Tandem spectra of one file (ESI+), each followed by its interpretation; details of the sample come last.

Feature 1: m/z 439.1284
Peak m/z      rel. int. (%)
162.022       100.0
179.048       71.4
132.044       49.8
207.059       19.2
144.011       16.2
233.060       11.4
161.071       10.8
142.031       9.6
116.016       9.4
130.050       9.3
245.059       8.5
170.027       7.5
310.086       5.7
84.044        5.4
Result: C18H23N4O7S+; most likely C18H22N4O7S as [M+H]+. No structure assigned. Class: Carboxylic acids and derivatives. Estimated probability 0.94. Retention time: 7.0 min.

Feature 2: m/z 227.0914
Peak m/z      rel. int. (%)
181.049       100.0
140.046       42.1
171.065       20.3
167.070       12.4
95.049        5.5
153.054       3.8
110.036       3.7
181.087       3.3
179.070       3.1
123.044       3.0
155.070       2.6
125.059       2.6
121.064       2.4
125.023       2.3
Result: Composition C11H15O5+; not identified further. Class: Organooxygen compounds. Estimated probability 1.00. Retention time: 7.1 min.

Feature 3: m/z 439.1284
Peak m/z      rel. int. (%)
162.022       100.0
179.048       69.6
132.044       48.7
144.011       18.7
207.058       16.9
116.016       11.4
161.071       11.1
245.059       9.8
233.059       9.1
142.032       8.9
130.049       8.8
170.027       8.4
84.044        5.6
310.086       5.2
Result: Fragments: 162.022 C5H8NO3S+, 132.044 C8H6NO+. C18H23N4O7S+; most likely C18H22N4O7S as [M+H]+. No structure assigned. Estimated probability 0.94. Retention time: 7.1 min.

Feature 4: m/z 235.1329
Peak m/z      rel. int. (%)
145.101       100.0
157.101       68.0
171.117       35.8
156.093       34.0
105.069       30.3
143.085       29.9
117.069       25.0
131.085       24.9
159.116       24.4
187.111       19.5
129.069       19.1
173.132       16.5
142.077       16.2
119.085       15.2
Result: Fragment formulas: 171.117 C13H15+, 157.101 C12H13+, 145.101 C11H13+, 143.085 C11H11+, 117.069 C9H9+, 105.069 C8H9+. C14H19O3+; most likely C14H18O3 as [M+H]+. No structure assigned. Estimated probability 0.76. Retention time: 7.2 min.
Possible structures for C14H18O3 [M+H]+ (probability): Pterosin G, Cc1cc2c(c(C)c1CCO)C(=O)C(CO)C2 0.07 | CC1=CC2CC(C)(C)C(O)C2C2=C1COC2=O 0.04 | something else 0.89

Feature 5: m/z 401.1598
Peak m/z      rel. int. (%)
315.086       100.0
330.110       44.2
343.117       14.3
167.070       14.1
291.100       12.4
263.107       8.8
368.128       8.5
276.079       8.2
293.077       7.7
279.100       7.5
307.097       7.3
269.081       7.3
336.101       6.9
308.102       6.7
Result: Fragments: 343.117 C19H19O6+, 315.086 C17H15O6+, 167.070 C9H11O3+. Composition C22H25O7+; not identified further. Estimated probability 0.99. Retention time: 7.2 min.

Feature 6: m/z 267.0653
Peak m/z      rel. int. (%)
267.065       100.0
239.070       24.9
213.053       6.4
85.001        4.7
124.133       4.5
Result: Composition C16H11O4+; not identified further. Estimated probability 0.96. Retention time: 7.5 min.

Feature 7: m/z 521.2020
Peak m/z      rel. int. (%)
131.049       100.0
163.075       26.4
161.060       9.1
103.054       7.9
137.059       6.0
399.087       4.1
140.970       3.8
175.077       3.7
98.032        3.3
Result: Composition C26H33O11+; not identified further. Estimated probability 1.00. Retention time: 7.6 min.

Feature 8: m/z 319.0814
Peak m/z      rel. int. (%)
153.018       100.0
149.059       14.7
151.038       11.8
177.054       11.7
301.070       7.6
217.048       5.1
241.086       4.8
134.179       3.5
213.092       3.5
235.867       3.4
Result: Peaks explained: 301.070 C16H13O6+, 217.048 C12H9O4+, 177.054 C10H9O3+, 153.018 C7H5O4+, 151.038 C8H7O3+, 149.059 C9H9O2+. C16H15O7+; most likely C16H14O7 as [M+H]+. No structure assigned. Estimated probability 0.97. Retention time: 7.6 min.

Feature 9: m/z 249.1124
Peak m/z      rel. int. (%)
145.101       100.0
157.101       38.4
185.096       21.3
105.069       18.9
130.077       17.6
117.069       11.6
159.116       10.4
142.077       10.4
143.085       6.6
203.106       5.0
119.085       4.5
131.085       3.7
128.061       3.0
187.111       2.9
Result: Assigned ions: 185.096 C13H13O+, 157.101 C12H13+, 145.101 C11H13+. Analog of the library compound (CC1=CC2OC(=O)C(C)C2CCC(C(=O)O)=CCC1); mass difference -16.0313, -CH4. So [M+H]+ of C14H16O4. The formula is firmer than the structure. Retention time: 7.7 min.

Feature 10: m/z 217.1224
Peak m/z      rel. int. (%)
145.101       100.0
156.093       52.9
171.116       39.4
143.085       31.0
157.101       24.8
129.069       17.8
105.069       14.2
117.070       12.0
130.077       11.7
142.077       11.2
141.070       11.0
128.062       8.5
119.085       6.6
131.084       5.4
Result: Composition C14H17O2+; not identified further. Estimated probability 1.00. Retention time: 7.7 min.

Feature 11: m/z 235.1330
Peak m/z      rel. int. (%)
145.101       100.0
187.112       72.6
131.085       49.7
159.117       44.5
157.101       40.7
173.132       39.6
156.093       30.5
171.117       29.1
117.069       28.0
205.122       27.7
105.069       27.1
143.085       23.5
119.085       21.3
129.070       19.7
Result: C14H19O3+; most likely C14H18O3 as [M+H]+. No structure assigned. Estimated probability 0.76. Retention time: 7.7 min.
Possible structures for C14H18O3 [M+H]+ (probability): Pterosin G, Cc1cc2c(c(C)c1CCO)C(=O)C(CO)C2 0.11 | CC1=CC2CC(C)(C)C(O)C2C2=C1COC2=O 0.04 | something else 0.85

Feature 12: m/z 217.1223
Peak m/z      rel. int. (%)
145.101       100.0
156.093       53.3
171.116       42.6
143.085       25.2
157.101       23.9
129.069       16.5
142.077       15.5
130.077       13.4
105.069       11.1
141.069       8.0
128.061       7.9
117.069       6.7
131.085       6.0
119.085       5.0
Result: Composition C14H17O2+; not identified further. Estimated probability 1.00. Retention time: 7.8 min.

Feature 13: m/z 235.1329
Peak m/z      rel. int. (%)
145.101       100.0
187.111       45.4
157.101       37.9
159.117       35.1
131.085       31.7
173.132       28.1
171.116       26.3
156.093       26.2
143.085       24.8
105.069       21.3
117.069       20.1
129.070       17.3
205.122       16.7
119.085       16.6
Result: C14H19O3+; most likely C14H18O3 as [M+H]+. No structure assigned. Estimated probability 0.76. Retention time: 7.8 min.
Possible structures for C14H18O3 [M+H]+ (probability): Pterosin G, Cc1cc2c(c(C)c1CCO)C(=O)C(CO)C2 0.11 | CC1=CC2CC(C)(C)C(O)C2C2=C1COC2=O 0.04 | something else 0.85

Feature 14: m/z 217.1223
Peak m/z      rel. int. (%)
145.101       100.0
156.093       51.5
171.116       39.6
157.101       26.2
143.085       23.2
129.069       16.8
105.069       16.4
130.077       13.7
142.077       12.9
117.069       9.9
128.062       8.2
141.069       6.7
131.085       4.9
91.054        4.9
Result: Composition C14H17O2+; not identified further. Estimated probability 1.00. Retention time: 7.8 min.

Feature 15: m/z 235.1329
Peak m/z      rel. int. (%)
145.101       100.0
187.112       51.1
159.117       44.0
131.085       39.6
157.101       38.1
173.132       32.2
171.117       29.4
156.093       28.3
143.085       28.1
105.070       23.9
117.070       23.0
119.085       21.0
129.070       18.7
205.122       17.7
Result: Fragment formulas: 187.112 C13H15O+, 159.117 C12H15+, 145.101 C11H13+. C14H19O3+; most likely C14H18O3 as [M+H]+. No structure assigned. Estimated probability 0.76. Retention time: 7.9 min.
Possible structures for C14H18O3 [M+H]+ (probability): Pterosin G, Cc1cc2c(c(C)c1CCO)C(=O)C(CO)C2 0.11 | CC1=CC2CC(C)(C)C(O)C2C2=C1COC2=O 0.04 | something else 0.85

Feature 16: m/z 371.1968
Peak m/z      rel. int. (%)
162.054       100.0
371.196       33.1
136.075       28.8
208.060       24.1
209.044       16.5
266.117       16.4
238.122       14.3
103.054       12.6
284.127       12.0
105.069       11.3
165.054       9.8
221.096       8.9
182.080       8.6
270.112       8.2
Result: Composition C21H27N2O4+; not identified further. Estimated probability 0.99. Retention time: 8.1 min.

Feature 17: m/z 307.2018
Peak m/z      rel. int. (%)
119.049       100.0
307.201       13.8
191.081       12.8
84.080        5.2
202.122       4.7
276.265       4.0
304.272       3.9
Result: C17H27N2O3+; most likely C17H26N2O3 as [M+H]+. No structure assigned. Estimated probability 0.82. Retention time: 8.1 min.

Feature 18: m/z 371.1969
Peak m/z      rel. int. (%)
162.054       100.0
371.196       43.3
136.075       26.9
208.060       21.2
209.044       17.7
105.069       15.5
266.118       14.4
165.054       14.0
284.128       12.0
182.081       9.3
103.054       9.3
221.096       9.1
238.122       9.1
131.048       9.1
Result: Fragment formulas: 162.054 C9H8NO2+, 136.075 C8H10NO+. Composition C21H27N2O4+; not identified further. Estimated probability 0.99. Retention time: 8.1 min.

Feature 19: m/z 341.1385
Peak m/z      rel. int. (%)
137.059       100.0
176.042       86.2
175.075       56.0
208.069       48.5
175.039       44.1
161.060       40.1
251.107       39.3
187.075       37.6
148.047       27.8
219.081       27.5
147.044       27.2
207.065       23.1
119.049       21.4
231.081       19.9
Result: Assigned ions: 175.075 C11H11O2+, 137.059 C8H9O2+. Composition C20H21O5+; not identified further. Estimated probability 1.00. Retention time: 8.4 min.

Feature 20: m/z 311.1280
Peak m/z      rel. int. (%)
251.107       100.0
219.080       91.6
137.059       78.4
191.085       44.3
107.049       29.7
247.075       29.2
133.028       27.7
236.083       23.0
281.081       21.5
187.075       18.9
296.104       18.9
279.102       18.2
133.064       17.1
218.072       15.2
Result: Composition C19H19O4+; not identified further. Estimated probability 1.00. Retention time: 8.4 min.

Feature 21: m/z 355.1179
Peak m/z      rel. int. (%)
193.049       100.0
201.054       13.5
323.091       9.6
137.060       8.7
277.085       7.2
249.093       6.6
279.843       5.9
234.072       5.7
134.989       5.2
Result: Composition C20H19O6+; not identified further. Estimated probability 0.98. Retention time: 8.4 min.
Possible structures (probability): COc1cc(C2Oc3c(OC)cc(C=CC=O)cc3C2C=O)ccc1O as [M+H]+ 0.07 | COC(=O)C=Cc1ccc2c(c1)OC(CO)C(c1ccc(O)c(OC)c1)O2 as [M+H-H2O]+ 0.06 | something else 0.87

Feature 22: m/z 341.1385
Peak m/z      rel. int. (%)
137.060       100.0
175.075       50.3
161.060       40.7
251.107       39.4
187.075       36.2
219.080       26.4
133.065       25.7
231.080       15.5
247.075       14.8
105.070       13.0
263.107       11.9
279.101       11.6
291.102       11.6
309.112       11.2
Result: Composition C20H21O5+; not identified further. Estimated probability 1.00. Retention time: 8.4 min.
Possible structures for C20H22O6 [M+H-H2O]+ (probability): Dehydrodiconiferyl alcohol, COc1cc(C2Oc3c(OC)cc(C=CCO)cc3C2CO)ccc1O 0.09 | COc1cc(C2Oc3cc(C=CCO)cc(OC)c3C2CO)ccc1O 0.03 | something else 0.88

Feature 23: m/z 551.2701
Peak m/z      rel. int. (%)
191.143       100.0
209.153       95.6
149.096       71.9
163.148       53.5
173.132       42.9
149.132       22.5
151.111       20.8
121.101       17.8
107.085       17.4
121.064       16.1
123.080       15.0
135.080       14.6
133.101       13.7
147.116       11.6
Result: Composition C25H43O13+; not identified further. Estimated probability 1.00. Retention time: 8.5 min.

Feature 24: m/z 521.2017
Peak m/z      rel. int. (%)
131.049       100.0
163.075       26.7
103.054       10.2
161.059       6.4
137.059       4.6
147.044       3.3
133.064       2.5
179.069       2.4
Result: Peaks explained: 163.075 C10H11O2+, 161.059 C10H9O2+, 131.049 C9H7O+, 103.054 C8H7+. Composition C26H33O11+; not identified further. Estimated probability 1.00. Retention time: 8.5 min.

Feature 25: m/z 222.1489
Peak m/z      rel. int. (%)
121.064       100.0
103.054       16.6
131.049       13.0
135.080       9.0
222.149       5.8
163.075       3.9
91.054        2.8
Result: Peaks explained: 135.080 C9H11O+, 121.064 C8H9O+, 103.054 C8H7+. Composition C13H20NO2+; not identified further. Estimated probability 1.00. Retention time: 8.5 min.

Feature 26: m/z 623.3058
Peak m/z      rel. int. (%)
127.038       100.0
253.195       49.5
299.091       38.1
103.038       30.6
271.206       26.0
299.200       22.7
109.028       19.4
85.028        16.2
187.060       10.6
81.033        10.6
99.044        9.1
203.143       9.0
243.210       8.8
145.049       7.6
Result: Fragment formulas: 299.200 C20H27O2+, 253.195 C19H25+, 127.038 C6H7O3+, 103.038 C4H7O3+. Composition C32H47O12+; not identified further. Estimated probability 0.95. Retention time: 8.6 min.

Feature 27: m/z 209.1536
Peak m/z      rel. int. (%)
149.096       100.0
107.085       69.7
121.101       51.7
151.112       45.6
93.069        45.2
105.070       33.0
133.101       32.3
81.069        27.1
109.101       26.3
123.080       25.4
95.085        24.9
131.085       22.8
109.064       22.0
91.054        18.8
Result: Composition C13H21O2+; not identified further. Estimated probability 1.00. Retention time: 8.6 min.

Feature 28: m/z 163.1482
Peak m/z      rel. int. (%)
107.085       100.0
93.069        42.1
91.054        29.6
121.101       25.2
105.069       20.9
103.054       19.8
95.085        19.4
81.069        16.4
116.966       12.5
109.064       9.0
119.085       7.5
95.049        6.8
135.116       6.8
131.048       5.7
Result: Peaks explained: 107.085 C8H11+, 93.069 C7H9+, 91.054 C7H7+. Composition C12H19+; not identified further. Estimated probability 1.00. Retention time: 8.6 min.

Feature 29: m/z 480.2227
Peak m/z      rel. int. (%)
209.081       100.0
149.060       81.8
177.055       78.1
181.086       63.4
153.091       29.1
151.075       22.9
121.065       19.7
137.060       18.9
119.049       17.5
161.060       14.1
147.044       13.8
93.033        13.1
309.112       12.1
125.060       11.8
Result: C24H34NO9+; most likely C24H30O9 as [M+NH4]+. No structure assigned. Estimated probability 0.94. Retention time: 8.6 min.

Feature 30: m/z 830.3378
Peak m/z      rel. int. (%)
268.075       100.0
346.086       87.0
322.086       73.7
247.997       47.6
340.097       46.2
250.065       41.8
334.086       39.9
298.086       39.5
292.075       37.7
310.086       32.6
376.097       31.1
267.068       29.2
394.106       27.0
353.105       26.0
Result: Unassigned. Retention time: 8.6 min.

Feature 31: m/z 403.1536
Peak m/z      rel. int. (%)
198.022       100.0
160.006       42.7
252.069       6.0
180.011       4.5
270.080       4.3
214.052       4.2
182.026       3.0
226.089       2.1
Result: No annotation. Retention time: 8.6 min.

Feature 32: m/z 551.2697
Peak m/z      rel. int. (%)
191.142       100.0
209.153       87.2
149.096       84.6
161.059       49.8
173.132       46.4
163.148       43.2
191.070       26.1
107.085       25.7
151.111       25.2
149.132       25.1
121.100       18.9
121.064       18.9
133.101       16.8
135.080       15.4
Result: Peaks explained: 209.153 C13H21O2+, 191.142 C13H19O+, 149.096 C10H13O+. C25H43O13+; most likely C25H42O13 as [M+H]+. No structure assigned. Estimated probability 0.96. Retention time: 8.6 min.

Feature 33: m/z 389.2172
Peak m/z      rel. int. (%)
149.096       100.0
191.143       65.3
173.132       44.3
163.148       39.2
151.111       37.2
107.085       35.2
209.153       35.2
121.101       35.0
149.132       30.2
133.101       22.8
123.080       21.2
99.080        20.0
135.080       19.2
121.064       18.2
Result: Fragments: 191.143 C13H19O+, 149.096 C10H13O+. C19H33O8+; most likely C19H32O8 as [M+H]+. No structure assigned. Estimated probability 0.97. Retention time: 8.7 min.

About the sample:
Sample origin: Sorghum bicolor
Mass spectrometer: Orbitrap Fusion
Study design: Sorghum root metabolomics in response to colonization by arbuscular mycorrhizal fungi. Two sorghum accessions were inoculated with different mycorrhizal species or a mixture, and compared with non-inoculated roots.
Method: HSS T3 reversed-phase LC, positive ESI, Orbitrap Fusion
Strain: accession PI29
Material: root
Project: Sorghum Root Metabolomics
